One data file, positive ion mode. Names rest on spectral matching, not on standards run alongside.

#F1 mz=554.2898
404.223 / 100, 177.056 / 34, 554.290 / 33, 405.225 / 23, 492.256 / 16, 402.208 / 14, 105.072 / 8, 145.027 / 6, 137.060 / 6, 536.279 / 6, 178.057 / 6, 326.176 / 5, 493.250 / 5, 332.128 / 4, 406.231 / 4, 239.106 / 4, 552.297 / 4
Best formula C28H36FN7O4 as [M+H]+; not identified further. It comes off at 6.4 min.
Peak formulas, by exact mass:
m/z 105.072 C5H10FO+
m/z 239.106 C9H12FN6O+
m/z 326.176 C20H24NO3+
m/z 536.279 C28H35FN7O3+ (H2O lost)
m/z 554.290 C28H37FN7O4+ precursor

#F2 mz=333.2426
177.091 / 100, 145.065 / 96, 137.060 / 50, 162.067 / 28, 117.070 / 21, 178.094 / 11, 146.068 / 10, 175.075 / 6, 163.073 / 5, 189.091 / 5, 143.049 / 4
The ion is C21H33O3+. Class: Phenols. It comes off at 7.3 min.
Peak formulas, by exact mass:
m/z 117.070 C9H9+
m/z 143.049 C10H7O+ (C11H26O2 lost)
m/z 145.065 C10H9O+ (C11H24O2 lost)
m/z 162.067 C10H10O2+•
m/z 175.075 C11H11O2+ (C10H22O lost)
m/z 177.091 C11H13O2+ (C10H20O lost)
m/z 189.091 C12H13O2+ (C9H20O lost)

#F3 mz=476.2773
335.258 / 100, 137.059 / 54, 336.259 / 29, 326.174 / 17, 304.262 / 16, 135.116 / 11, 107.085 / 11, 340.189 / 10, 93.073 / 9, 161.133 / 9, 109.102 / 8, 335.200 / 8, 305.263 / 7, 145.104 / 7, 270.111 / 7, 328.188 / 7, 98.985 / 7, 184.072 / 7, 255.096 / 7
The ion is C23H43NO7P+. Class: Glycerophospholipids. It comes off at 6.5 min.
Peak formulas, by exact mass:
m/z 98.985 H4O4P+
m/z 107.085 C8H11+
m/z 135.116 C10H15+
m/z 161.133 C12H17+
m/z 270.111 C9H21NO6P+
m/z 326.174 C13H29NO6P+ (C10H14O lost)
m/z 328.188 C13H31NO6P+ (C10H12O lost)
m/z 335.200 C16H32O5P+ (C7H11NO2 lost)
m/z 335.258 C21H35O3+ (C2H8NO4P lost)
m/z 340.189 C14H31NO6P+ (C9H12O lost)

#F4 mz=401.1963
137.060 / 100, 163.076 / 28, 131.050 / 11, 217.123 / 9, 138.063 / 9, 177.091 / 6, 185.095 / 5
The ion is C23H29O6+. It comes off at 6.0 min.
Peak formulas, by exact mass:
m/z 131.050 C9H7O+
m/z 163.076 C10H11O2+
m/z 177.091 C11H13O2+
m/z 217.123 C14H17O2+ (C9H12O4 lost)
Structure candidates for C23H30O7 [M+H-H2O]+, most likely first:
0.15 COc1cc(CCC(O)CC(CCc2ccc(O)c(OC)c2)OC(C)=O)ccc1O
0.85 not listed

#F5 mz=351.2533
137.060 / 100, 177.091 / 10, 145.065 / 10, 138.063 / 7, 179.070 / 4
Formula C21H34O4, ion [M+H]+. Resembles 10-Gingerol (CCCCCCCCCC(O)CC(=O)CCc1ccc(O)c(OC)c1) but not peak for peak; possibly an isomer. Chain isomers are possible. It comes off at 7.3 min.
Peak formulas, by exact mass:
m/z 145.065 C10H9O+
m/z 177.091 C11H13O2+ (C10H22O2 lost)

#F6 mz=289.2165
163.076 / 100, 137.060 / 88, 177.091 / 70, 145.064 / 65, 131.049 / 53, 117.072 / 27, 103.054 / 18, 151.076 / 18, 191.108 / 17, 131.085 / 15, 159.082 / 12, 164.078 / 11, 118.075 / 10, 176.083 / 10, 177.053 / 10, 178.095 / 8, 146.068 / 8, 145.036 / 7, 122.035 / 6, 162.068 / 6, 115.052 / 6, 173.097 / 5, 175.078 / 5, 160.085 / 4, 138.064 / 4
The ion is C19H29O2+. It comes off at 6.3 min.
Peak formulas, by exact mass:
m/z 103.054 C8H7+ (C11H22O2 lost)
m/z 131.049 C9H7O+ (C10H22O lost)
m/z 131.085 C10H11+ (C9H18O2 lost)
m/z 145.064 C10H9O+ (C9H20O lost)
m/z 151.076 C9H11O2+ (C10H18 lost)
m/z 163.076 C10H11O2+ (C9H18 lost)
m/z 173.097 C12H13O+ (C7H16O lost)
m/z 176.083 C11H12O2+•
m/z 177.091 C11H13O2+ (C8H16 lost)
m/z 191.108 C12H15O2+ (C7H14 lost)

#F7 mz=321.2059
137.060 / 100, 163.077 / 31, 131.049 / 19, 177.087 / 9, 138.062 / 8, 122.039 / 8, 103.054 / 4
The ion is C19H29O4+. It comes off at 6.2 min.
Peak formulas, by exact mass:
m/z 103.054 C8H7+
m/z 131.049 C9H7O+ (C10H22O3 lost)

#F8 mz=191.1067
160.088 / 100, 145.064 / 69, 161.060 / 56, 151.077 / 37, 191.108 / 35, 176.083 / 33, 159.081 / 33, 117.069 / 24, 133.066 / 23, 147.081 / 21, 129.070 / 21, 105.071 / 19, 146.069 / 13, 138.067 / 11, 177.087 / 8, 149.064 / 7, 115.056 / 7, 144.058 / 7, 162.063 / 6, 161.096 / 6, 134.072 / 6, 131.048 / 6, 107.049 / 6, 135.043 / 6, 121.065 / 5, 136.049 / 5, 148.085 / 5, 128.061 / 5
The ion is C12H15O2+. It comes off at 6.2 min.
Peak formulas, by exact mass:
m/z 107.049 C7H7O+ (C5H8O lost)
m/z 117.069 C9H9+ (C3H6O2 lost)
m/z 121.065 C8H9O+ (C4H6O lost)
m/z 129.070 C10H9+ (C2H6O2 lost)
m/z 133.066 C9H9O+ (C3H6O lost)
m/z 145.064 C10H9O+ (C2H6O lost)
m/z 147.081 C10H11O+ (C2H4O lost)
m/z 159.081 C11H11O+ (CH4O lost)
m/z 160.088 C11H12O+•
m/z 161.060 C10H9O2+ (C2H6 lost)
m/z 161.096 C11H13O+ (CH2O lost)
m/z 176.083 C11H12O2+•
m/z 191.108 C12H15O2+ precursor

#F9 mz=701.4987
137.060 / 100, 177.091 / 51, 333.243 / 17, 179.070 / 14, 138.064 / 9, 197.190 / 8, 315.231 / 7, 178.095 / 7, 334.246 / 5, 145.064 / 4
The ion is C42H69O8+. Class: Phenols. It comes off at 7.4 min.
Peak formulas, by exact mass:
m/z 145.064 C10H9O+
m/z 177.091 C11H13O2+
m/z 179.070 C10H11O3+
m/z 197.190 C13H25O+
m/z 333.243 C21H33O3+
Structure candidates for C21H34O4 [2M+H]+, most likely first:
0.30 10-Gingerol, CCCCCCCCCC(O)CC(=O)CCc1ccc(O)c(OC)c1
0.70 not listed

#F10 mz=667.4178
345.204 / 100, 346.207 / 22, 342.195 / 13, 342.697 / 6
The ion is C38H60NaO8+. Class: Phenols. It comes off at 6.6 min.
Peak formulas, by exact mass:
m/z 345.204 C19H30NaO4+

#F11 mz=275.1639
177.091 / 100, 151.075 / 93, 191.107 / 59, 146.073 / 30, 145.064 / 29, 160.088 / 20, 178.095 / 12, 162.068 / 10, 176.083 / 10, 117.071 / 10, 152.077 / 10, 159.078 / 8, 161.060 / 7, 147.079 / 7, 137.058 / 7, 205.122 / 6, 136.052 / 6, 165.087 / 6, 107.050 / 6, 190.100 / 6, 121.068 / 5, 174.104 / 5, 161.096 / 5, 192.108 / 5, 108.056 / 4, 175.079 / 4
The ion is C17H23O3+. It comes off at 6.1 min.
Peak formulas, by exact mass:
m/z 107.050 C7H7O+ (C10H16O2 lost)
m/z 145.064 C10H9O+ (C7H14O2 lost)
m/z 146.073 C10H10O+•
m/z 151.075 C9H11O2+ (C8H12O lost)
m/z 160.088 C11H12O+•
m/z 161.060 C10H9O2+ (C7H14O lost)
m/z 161.096 C11H13O+ (C6H10O2 lost)
m/z 162.068 C10H10O2+•
m/z 177.091 C11H13O2+ (C6H10O lost)
m/z 191.107 C12H15O2+ (C5H8O lost)
m/z 205.122 C13H17O2+ (C4H6O lost)

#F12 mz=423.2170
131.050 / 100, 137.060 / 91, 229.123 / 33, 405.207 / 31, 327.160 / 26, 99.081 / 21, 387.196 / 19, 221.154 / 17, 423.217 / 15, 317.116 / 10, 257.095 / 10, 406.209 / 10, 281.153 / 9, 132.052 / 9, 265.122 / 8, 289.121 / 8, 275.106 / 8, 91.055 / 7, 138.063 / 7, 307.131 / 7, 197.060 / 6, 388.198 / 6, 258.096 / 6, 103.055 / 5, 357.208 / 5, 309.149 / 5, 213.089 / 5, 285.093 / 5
Ion C26H31O5+, likely [M+H]+ of C26H30O5; structure open. It comes off at 7.7 min.
Peak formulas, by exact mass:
m/z 99.081 C6H11O+
m/z 103.055 C8H7+
m/z 131.050 C9H7O+
m/z 197.060 C13H9O2+
m/z 221.154 C14H21O2+
m/z 229.123 C15H17O2+ (C11H14O3 lost)
m/z 265.122 C18H17O2+ (C8H14O3 lost)
m/z 281.153 C19H21O2+ (C7H10O3 lost)
m/z 309.149 C20H21O3+ (C6H10O2 lost)
m/z 327.160 C20H23O4+ (C6H8O lost)
m/z 387.196 C26H27O3+ (2 H2O lost)
m/z 405.207 C26H29O4+ (H2O lost)
m/z 423.217 C26H31O5+ precursor

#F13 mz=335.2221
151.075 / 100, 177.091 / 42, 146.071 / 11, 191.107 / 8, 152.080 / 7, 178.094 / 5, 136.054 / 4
The ion is C20H31O4+. It comes off at 7.5 min.
Peak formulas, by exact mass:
m/z 151.075 C9H11O2+ (C11H20O2 lost)
m/z 177.091 C11H13O2+ (C9H18O2 lost)
m/z 191.107 C12H15O2+ (C8H16O2 lost)

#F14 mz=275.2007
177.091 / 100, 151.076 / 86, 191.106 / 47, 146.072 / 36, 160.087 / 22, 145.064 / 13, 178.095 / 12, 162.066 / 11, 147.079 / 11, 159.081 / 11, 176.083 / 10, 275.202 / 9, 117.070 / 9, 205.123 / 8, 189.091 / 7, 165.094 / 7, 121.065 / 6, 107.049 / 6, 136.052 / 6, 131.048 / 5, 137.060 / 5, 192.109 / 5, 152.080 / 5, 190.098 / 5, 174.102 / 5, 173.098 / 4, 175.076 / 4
The ion is C18H27O2+. It comes off at 6.1 min.
Peak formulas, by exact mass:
m/z 107.049 C7H7O+ (C11H20O lost)
m/z 117.070 C9H9+ (C9H18O2 lost)
m/z 121.065 C8H9O+ (C10H18O lost)
m/z 145.064 C10H9O+ (C8H18O lost)
m/z 146.072 C10H10O+•
m/z 151.076 C9H11O2+ (C9H16 lost)
m/z 159.081 C11H11O+ (C7H16O lost)
m/z 175.076 C11H11O2+ (C7H16 lost)
m/z 176.083 C11H12O2+•
m/z 177.091 C11H13O2+ (C7H14 lost)
m/z 189.091 C12H13O2+ (C6H14 lost)
m/z 191.106 C12H15O2+ (C6H12 lost)
m/z 205.123 C13H17O2+ (C5H10 lost)
m/z 275.202 C18H27O2+ precursor
Structure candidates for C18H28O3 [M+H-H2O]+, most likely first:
0.10 CCCCCCCC(O)C=Cc1ccc(OC)c(OC)c1 (in silico)
0.90 not listed

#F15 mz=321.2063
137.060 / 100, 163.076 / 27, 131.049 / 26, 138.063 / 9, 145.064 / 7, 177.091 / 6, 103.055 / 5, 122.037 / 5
The ion is C19H29O4+. It comes off at 7.1 min.
Peak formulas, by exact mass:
m/z 103.055 C8H7+
m/z 131.049 C9H7O+ (C10H22O3 lost)
m/z 145.064 C10H9O+ (C9H20O3 lost)
m/z 163.076 C10H11O2+ (C9H18O2 lost)
m/z 177.091 C11H13O2+ (C8H16O2 lost)

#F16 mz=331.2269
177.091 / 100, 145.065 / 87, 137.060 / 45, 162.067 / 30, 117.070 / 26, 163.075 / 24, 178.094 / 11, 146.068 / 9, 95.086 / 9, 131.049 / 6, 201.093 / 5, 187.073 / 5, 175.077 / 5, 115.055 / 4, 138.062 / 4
The ion is C21H31O3+. It comes off at 7.0 min.
Peak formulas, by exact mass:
m/z 95.086 C7H11+
m/z 115.055 C9H7+
m/z 117.070 C9H9+
m/z 131.049 C9H7O+
m/z 145.065 C10H9O+ (C11H22O2 lost)
m/z 162.067 C10H10O2+•
m/z 163.075 C10H11O2+ (C11H20O lost)
m/z 175.077 C11H11O2+ (C10H20O lost)
m/z 177.091 C11H13O2+ (C10H18O lost)

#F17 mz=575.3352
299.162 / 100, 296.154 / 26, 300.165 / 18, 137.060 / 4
The ion is C34H48NaO6+. It comes off at 6.7 min.
Peak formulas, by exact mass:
m/z 299.162 C17H24NaO3+

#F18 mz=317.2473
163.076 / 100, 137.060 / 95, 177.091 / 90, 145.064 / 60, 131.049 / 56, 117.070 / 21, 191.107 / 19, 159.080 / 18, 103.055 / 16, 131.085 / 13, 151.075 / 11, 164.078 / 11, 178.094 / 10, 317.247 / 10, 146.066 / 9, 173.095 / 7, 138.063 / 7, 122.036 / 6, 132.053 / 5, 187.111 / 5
The ion is C21H33O2+. It comes off at 7.0 min.
Peak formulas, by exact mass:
m/z 103.055 C8H7+
m/z 117.070 C9H9+
m/z 131.049 C9H7O+ (C12H26O lost)
m/z 131.085 C10H11+ (C11H22O2 lost)
m/z 145.064 C10H9O+ (C11H24O lost)
m/z 151.075 C9H11O2+ (C12H22 lost)
m/z 159.080 C11H11O+ (C10H22O lost)
m/z 163.076 C10H11O2+ (C11H22 lost)
m/z 177.091 C11H13O2+ (C10H20 lost)
m/z 191.107 C12H15O2+ (C9H18 lost)
m/z 317.247 C21H33O2+ precursor
Structure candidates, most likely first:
0.06 CCCCCCCCCC=CC(O)CCc1ccc(O)c(OC)c1 as [M+H-H2O]+ (in silico)
0.05 1-(4-hydroxy-3-methoxyphenyl)tetradecane-3,5-diol, CCCCCCCCCC(O)CC(O)CCc1ccc(O)c(OC)c1 as [M+H-2H2O]+
0.89 not listed

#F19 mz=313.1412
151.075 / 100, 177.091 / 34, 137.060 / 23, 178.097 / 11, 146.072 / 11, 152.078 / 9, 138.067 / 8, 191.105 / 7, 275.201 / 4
Ion C17H22NaO4+, likely [M+Na]+ of C17H22O4; structure open. Another ion of the same compound would help confirm this. It comes off at 6.0 min.
Peak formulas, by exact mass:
m/z 146.072 C10H10O+•
m/z 151.075 C9H11O2+ (C8H11NaO2 lost)
m/z 177.091 C11H13O2+ (C6H9NaO2 lost)
m/z 191.105 C10H16NaO2+ (C7H6O2 lost)

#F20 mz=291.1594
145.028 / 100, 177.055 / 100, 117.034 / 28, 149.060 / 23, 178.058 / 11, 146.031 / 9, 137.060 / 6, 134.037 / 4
Ion C17H23O4+, likely [M+H]+ of C17H22O4; structure open. It comes off at 6.0 min.
Peak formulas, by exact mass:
m/z 117.034 C8H5O+ (C9H18O3 lost)
m/z 145.028 C9H5O2+ (C8H18O2 lost)
m/z 149.060 C9H9O2+ (C8H14O2 lost)
m/z 177.055 C10H9O3+ (C7H14O lost)
Structure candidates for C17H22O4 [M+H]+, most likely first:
0.33 [6]-Dehydrogingerdione, CCCCCC(=O)CC(=O)C=Cc1ccc(O)c(OC)c1
0.67 not listed

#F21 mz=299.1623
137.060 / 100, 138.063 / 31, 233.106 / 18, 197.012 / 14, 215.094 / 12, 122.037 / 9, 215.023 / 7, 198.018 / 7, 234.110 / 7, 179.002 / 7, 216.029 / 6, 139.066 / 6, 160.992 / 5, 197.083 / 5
The ion is C17H24NaO3+. Another ion of the same compound would help confirm this. It comes off at 6.7 min.

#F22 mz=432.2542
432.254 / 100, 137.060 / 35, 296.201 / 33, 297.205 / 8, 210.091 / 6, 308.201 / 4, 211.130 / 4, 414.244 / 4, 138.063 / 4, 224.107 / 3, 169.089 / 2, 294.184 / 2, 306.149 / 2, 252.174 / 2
No confident match or formula. It comes off at 7.7 min.

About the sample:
Source given for the study: food metagenome
Acquired on: maXis
Study design: A reference collection of about 3500 food and beverage samples from the Global FoodOmics Project, analysed by untargeted LC-MS/MS to support a food-specific spectral search tool. The runs are not arranged as a controlled experiment with comparison groups.
Sample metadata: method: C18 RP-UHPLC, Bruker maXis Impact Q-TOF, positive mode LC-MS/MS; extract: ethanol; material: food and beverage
Data set: Global Foodomics dataset 3500
